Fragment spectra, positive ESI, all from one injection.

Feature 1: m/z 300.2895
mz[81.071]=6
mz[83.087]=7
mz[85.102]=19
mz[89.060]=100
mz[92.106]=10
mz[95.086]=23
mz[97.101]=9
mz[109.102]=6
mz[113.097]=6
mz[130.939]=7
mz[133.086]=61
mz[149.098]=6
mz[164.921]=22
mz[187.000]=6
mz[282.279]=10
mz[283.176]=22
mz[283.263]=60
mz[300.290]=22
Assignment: Composition C18H38NO2+; not identified further. Estimated probability 1.00. It comes off at 23.8 min.
Fragment ions: 81.071: C6H9+; 83.087: C6H11+; 85.102: C6H13+; 95.086: C7H11+; 97.101: C7H13+; 109.102: C8H13+; 113.097: C7H13O+; 283.263: C18H35O2+ (loss of NH3); 300.290: C18H38NO2+ precursor

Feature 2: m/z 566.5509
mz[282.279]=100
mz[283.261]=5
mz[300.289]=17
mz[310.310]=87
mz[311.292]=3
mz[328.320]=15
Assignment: No confident match or formula. It comes off at 23.8 min.

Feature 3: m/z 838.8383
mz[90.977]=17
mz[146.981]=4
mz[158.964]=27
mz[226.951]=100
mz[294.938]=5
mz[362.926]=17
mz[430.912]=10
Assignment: No confident match or formula. It comes off at 24.0 min.

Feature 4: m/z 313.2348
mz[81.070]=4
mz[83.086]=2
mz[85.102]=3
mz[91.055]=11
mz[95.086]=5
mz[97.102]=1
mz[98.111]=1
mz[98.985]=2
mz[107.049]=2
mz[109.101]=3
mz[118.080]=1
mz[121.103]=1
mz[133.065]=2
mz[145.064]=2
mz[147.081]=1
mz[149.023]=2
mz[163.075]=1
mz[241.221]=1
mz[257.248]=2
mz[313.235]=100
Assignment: C16H34NaO4+; most likely C16H34O4 as [M+Na]+. No structure assigned. Class: Organooxygen compounds. This ion alone may not settle the call. Estimated probability 0.93. It comes off at 24.7 min.
Fragment ions: 81.070: C6H9+; 83.086: C6H11+; 85.102: C6H13+; 91.055: C7H7+; 95.086: C7H11+; 97.102: C7H13+; 109.101: C8H13+; 313.235: C16H34NaO4+ precursor

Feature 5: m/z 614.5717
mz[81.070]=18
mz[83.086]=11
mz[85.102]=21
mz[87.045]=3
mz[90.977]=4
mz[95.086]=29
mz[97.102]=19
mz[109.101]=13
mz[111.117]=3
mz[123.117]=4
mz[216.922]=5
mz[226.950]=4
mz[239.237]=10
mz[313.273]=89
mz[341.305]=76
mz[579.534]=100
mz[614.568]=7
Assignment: Lipid: DG 16:0_18:0 (C37H72O5, [M+NH4]+). It comes off at 24.9 min.
Fragment ions: 81.070: C6H9+; 83.086: C6H11+; 85.102: C6H13+; 95.086: C7H11+; 97.102: C7H13+; 109.101: C8H13+; 123.117: C9H15+; 614.568: C37H76NO5+ precursor

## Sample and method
Organism: Homo sapiens
Acquired on: Exactive (Thermo Scientific)
Strain: HepG2
Material: hepatoma cells
Extract: chloroform/methanol
Treatment: untreated control
Dataset: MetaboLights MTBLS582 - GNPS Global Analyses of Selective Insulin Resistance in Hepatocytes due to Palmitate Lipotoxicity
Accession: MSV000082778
